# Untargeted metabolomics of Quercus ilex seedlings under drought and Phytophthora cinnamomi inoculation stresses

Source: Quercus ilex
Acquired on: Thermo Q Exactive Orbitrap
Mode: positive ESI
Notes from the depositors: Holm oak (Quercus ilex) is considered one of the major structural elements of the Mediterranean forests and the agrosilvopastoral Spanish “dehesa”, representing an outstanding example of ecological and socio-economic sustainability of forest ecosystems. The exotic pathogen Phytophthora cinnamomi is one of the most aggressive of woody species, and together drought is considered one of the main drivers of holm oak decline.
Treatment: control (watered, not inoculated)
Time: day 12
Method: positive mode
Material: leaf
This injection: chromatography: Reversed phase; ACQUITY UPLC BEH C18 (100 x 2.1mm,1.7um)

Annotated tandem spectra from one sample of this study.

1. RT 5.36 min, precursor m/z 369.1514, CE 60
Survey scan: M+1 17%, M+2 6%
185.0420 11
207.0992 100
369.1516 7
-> Ion C16H26NaO8+, likely [M+Na]+ of C16H26O8; structure open. Confidence 1.00.
Peak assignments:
  185.0420: C6H10NaO5+
  207.0992: C10H16NaO3+
  369.1516: precursor

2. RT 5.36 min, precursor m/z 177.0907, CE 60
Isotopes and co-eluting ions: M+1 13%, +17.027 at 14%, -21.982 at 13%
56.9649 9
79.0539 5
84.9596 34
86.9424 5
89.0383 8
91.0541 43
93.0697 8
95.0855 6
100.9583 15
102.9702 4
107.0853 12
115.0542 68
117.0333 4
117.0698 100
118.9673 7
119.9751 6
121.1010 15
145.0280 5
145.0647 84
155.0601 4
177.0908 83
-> The ion is C11H13O2+. Confidence 1.00.
Peak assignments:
  79.0539: C6H7+ loss of C5H6O2
  89.0383: C7H5+ loss of C4H8O2
  91.0541: C7H7+ loss of C4H6O2
  93.0697: C7H9+ loss of C4H4O2
  95.0855: C7H11+ loss of C4H2O2
  107.0853: C8H11+ loss of C3H2O2
  115.0542: C9H7+ loss of C2H6O2
  117.0333: C8H5O+ loss of C3H8O
  117.0698: C9H9+ loss of C2H4O2
  121.1010: C9H13+ loss of C2O2
  145.0647: C10H9O+ loss of CH4O
  177.0908: precursor
Chance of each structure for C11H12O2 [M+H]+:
  Cinnamyl acetate, CC(=O)OCC=Cc1ccccc1, p=25%
  other, p=75%

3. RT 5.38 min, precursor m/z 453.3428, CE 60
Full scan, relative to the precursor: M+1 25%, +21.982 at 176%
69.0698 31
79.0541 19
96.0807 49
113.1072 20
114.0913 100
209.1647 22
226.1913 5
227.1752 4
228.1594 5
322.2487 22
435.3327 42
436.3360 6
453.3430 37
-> The ion is C24H45N4O4+. Likely class: Lactams. Confidence 0.99.
Peak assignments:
  69.0698: C5H9+
  79.0541: C6H7+
  96.0807: C6H10N+
  113.1072: C6H13N2+
  114.0913: C6H12NO+
  209.1647: C12H21N2O+
  226.1913: C12H24N3O+
  227.1752: C12H23N2O2+
  228.1594: C12H22NO3+
  322.2487: C18H32N3O2+
  435.3327: C24H43N4O3+ loss of H2O
  453.3430: precursor

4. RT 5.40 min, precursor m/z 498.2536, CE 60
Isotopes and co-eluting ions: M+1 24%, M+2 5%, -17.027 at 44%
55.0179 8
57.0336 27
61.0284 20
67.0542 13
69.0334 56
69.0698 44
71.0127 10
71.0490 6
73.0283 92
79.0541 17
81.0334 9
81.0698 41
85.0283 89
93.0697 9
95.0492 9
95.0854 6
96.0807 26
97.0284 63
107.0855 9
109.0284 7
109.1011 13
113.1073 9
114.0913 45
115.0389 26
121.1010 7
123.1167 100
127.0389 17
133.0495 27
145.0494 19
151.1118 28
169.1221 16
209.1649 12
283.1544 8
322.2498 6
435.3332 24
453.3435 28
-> The ion is C21H40NO12+. Confidence 0.98.
Peak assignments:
  55.0179: C3H3O+
  57.0336: C3H5O+
  61.0284: C2H5O2+
  67.0542: C5H7+
  69.0334: C4H5O+
  69.0698: C5H9+
  71.0127: C3H3O2+
  71.0490: C4H7O+
  73.0283: C3H5O2+
  79.0541: C6H7+
  81.0334: C5H5O+
  81.0698: C6H9+
  85.0283: C4H5O2+
  93.0697: C7H9+
  95.0492: C6H7O+
  95.0854: C7H11+
  97.0284: C5H5O2+
  107.0855: C8H11+
  109.0284: C6H5O2+
  109.1011: C8H13+
  115.0389: C5H7O3+
  121.1010: C9H13+
  123.1167: C9H15+
  127.0389: C6H7O3+
  133.0495: C5H9O4+
  145.0494: C6H9O4+
  151.1118: C10H15O+
  169.1221: C10H17O2+

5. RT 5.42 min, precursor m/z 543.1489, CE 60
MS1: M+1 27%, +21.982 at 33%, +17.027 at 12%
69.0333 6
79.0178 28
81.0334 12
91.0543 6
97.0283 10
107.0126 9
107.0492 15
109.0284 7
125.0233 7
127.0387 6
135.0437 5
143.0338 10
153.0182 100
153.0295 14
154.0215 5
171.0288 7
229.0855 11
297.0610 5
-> Ion C27H27O12+, likely [M+H]+ of C27H26O12; structure open. Confidence 0.99.
Peak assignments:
  69.0333: C4H5O+
  79.0178: C5H3O+
  81.0334: C5H5O+
  91.0543: C7H7+
  97.0283: C5H5O2+
  107.0492: C7H7O+
  109.0284: C6H5O2+
  125.0233: C6H5O3+
  127.0387: C6H7O3+
  135.0437: C8H7O2+
  143.0338: C6H7O4+
  153.0182: C7H5O4+
  171.0288: C7H7O5+
  229.0855: C14H13O3+
  297.0610: C13H13O8+
Chance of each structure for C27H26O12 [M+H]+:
  O=C(OCC1OC(Oc2cc(O)cc(C=Cc3ccc(O)cc3)c2)C(O)C(O)C1O)c1cc(O)c(O)c(O)c1, p=44%
  Resveratrol 4'-(6-galloylglucoside), O=C(OCC1OC(Oc2ccc(C=Cc3cc(O)cc(O)c3)cc2)C(O)C(O)C1O)c1cc(O)c(O)c(O)c1, p=18%
  other, p=38%

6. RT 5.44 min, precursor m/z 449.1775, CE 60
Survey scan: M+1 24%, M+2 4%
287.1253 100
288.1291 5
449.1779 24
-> Ion C21H30NaO9+, likely [M+Na]+ of C21H30O9; structure open. Confidence 0.93.
Peak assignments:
  287.1253: C15H20NaO4+
  449.1779: precursor

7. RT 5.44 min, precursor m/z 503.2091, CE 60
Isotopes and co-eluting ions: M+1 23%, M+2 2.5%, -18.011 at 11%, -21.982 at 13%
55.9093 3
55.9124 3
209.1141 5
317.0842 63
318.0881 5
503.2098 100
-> Ion C21H36NaO12+, likely [M+Na]+ of C21H36O12; structure open. Confidence 0.98.
Peak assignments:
  209.1141: C10H18NaO3+
  317.0842: C11H18NaO9+
  503.2098: precursor

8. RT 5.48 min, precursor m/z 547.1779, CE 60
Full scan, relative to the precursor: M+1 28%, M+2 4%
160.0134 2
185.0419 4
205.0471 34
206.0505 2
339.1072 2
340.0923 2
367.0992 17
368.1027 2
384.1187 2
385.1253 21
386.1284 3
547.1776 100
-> Ion C25H32NaO12+, likely [M+Na]+ of C25H32O12; structure open. Confidence 0.97.
Peak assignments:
  185.0419: C6H10NaO5+
  205.0471: C9H10NaO4+
  339.1072: C16H19O8+
  367.0992: C15H20NaO9+
  385.1253: C19H22NaO7+
  547.1776: precursor

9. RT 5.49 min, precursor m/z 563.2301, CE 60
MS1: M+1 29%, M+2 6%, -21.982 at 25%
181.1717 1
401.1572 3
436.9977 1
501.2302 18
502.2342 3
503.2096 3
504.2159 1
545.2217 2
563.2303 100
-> C28H29F2N8O3+ fits the precursor and fragments; [M+H]+ of C28H28F2N8O3. Structure not assigned.
Peak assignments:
  401.1572: C24H19F2N4+
  501.2302: C27H27F2N8+ loss of CH2O3
  503.2096: C26H25F2N8O+ loss of C2H4O2
  545.2217: C28H27F2N8O2+ loss of H2O
  563.2303: precursor

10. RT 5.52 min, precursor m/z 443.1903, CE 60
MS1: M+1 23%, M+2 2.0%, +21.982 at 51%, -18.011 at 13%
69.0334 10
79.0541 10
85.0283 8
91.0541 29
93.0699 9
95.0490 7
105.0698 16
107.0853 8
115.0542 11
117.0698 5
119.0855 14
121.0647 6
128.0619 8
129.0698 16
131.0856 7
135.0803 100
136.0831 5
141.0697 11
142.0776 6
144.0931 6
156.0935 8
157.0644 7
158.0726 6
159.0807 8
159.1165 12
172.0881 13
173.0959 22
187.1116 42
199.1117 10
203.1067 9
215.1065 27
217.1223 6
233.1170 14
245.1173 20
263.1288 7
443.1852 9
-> Ion C21H31O10+, likely [M+H]+ of C21H30O10; structure open. Likely class: Prenol lipids. Confidence 0.96.
Peak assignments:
  69.0334: C4H5O+
  79.0541: C6H7+
  85.0283: C4H5O2+
  91.0541: C7H7+
  93.0699: C7H9+
  95.0490: C6H7O+
  105.0698: C8H9+
  107.0853: C8H11+
  115.0542: C9H7+
  117.0698: C9H9+
  119.0855: C9H11+
  121.0647: C8H9O+
  129.0698: C10H9+
  131.0856: C10H11+
  135.0803: C9H11O+
  141.0697: C11H9+
  157.0644: C11H9O+
  159.0807: C11H11O+
  159.1165: C12H15+
  172.0881: C12H12O+•
  173.0959: C12H13O+
  187.1116: C13H15O+
  199.1117: C14H15O+
  203.1067: C13H15O2+
  215.1065: C14H15O2+
  217.1223: C14H17O2+
  233.1170: C14H17O3+
  245.1173: C15H17O3+
Chance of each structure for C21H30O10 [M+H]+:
  CC(C=CC1(O)C(C)=CC(=O)CC1(C)COC1OC(CO)C(O)C(O)C1O)=CC(=O)O, p=9%
  CC(C=CC1(O)C(COC2OC(CO)C(O)C(O)C2O)=CC(=O)CC1(C)C)=CC(=O)O, p=8%
  other, p=83%

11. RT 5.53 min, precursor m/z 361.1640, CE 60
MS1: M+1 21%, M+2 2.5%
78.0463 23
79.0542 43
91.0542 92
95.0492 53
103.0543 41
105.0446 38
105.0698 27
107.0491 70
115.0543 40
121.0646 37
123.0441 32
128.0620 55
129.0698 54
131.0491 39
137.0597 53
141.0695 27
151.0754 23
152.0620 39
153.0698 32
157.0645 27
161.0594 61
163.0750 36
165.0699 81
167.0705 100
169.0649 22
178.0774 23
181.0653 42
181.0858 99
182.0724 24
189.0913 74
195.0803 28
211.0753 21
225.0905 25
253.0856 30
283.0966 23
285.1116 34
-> The ion is C20H25O6+. Confidence 1.00.
Peak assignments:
  78.0463: C6H6+•
  79.0542: C6H7+
  91.0542: C7H7+
  95.0492: C6H7O+
  103.0543: C8H7+
  105.0698: C8H9+
  107.0491: C7H7O+
  115.0543: C9H7+
  121.0646: C8H9O+
  123.0441: C7H7O2+
  128.0620: C10H8+•
  129.0698: C10H9+
  131.0491: C9H7O+
  137.0597: C8H9O2+
  141.0695: C11H9+
  151.0754: C9H11O2+
  152.0620: C12H8+•
  153.0698: C12H9+
  157.0645: C11H9O+
  161.0594: C10H9O2+
  163.0750: C10H11O2+
  165.0699: C13H9+
  167.0705: C9H11O3+
  169.0649: C12H9O+
  178.0774: C14H10+•
  181.0653: C13H9O+
  181.0858: C10H13O3+
  182.0724: C13H10O+•
  189.0913: C12H13O2+
  195.0803: C14H11O+
  211.0753: C14H11O2+
  225.0905: C15H13O2+
  283.0966: C17H15O4+ loss of C3H10O2
  285.1116: C17H17O4+ loss of C3H8O2

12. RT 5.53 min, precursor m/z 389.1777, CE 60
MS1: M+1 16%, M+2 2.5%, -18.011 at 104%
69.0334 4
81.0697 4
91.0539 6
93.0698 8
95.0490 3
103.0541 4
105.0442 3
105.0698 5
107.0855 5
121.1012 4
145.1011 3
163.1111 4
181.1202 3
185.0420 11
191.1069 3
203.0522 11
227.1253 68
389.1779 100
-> Ion C16H30NaO9+, likely [M+Na]+ of C16H30O9; structure open. Likely class: Fatty Acyls. Confidence 0.94.
Peak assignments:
  69.0334: C4H5O+
  81.0697: C6H9+
  91.0539: C7H7+
  93.0698: C7H9+
  95.0490: C6H7O+
  103.0541: C8H7+
  105.0698: C8H9+
  107.0855: C8H11+
  121.1012: C9H13+
  145.1011: C11H13+
  163.1111: C11H15O+
  181.1202: C9H18NaO2+
  185.0420: C6H10NaO5+
  191.1069: C12H15O2+
  203.0522: C6H12NaO6+
  227.1253: C10H20NaO4+
  389.1779: precursor
